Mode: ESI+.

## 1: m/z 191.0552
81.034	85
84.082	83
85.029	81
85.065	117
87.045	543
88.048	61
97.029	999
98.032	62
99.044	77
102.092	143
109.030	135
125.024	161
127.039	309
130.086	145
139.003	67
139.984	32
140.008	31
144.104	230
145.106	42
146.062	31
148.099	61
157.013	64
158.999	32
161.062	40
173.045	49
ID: The ion is C7H11O6+. Observed at 0.5 min.
Candidates for C7H10O6 [M+H]+, with the chance of each: 3-Dehydroquinic acid, O=C1CC(O)(C(=O)O)CC(O)C1O, p=0.25; 3,4,5-trihydroxy-5-(hydroxymethyl)cyclohexane-1,2-dione, O=C1CC(O)(CO)C(O)C(O)C1=O, p=0.08; something else, p=0.67
Annotated peaks: 81.034 C5H5O+; 85.029 C4H5O2+; 85.065 C5H9O+; 87.045 C4H7O2+; 97.029 C5H5O2+ (loss of C2H6O4); 99.044 C5H7O2+ (loss of C2H4O4); 125.024 C6H5O3+ (loss of CH6O3); 127.039 C6H7O3+ (loss of CH2O2 + H2O); 157.013 C6H5O5+ (loss of CH6O); 173.045 C7H9O5+ (loss of H2O)

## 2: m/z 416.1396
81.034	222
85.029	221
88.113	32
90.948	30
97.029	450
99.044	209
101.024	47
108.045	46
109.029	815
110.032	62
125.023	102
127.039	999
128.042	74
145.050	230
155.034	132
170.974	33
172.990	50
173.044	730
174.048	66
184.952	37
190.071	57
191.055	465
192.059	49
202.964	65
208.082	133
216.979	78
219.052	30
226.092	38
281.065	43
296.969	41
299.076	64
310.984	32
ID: C14H26NO13+; most likely C14H22O13 as [M+NH4]+. No structure assigned. Likely class: Organooxygen compounds. Observed at 0.5 min.
Annotated peaks: 81.034 C5H5O+; 85.029 C4H5O2+; 97.029 C5H5O2+; 99.044 C5H7O2+; 101.024 C4H5O3+; 109.029 C6H5O2+; 125.023 C6H5O3+; 127.039 C6H7O3+; 145.050 C6H9O4+; 155.034 C7H7O4+; 173.044 C7H9O5+; 190.071 C7H12NO5+; 191.055 C7H11O6+; 208.082 C7H14NO6+; 281.065 C13H13O7+; 299.076 C13H15O8+

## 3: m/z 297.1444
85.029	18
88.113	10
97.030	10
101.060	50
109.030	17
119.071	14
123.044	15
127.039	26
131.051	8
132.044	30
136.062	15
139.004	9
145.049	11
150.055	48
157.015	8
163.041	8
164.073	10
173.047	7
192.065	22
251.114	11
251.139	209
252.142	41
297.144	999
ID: Tentative composition C14H21N2O5+. Observed at 0.6 min.
Candidates for C14H20N2O5 [M+H]+, with the chance of each: CCCCCNC(Cc1ccc(O)c([N+](=O)[O-])c1)C(=O)O (in silico), p=0.06; CCCC(C)NC(Cc1ccc(O)c([N+](=O)[O-])c1)C(=O)O, p=0.04; something else, p=0.90
Annotated peaks: 85.029 C4H5O2+; 101.060 C5H9O2+; 119.071 C5H11O3+; 123.044 C7H7O2+; 127.039 C6H7O3+; 132.044 C8H6NO+; 145.049 C6H9O4+; 150.055 C8H8NO2+; 192.065 C10H10NO3+; 251.139 C13H19N2O3+ (loss of CH2O2); 297.144 C14H21N2O5+ (precursor)

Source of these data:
Organism or sample type: Zea mays
MS platform: Q-Exactive
Method: Q-Exactive LC-MS/MS
Health: infected
Study: 3D-Maize I
Accession: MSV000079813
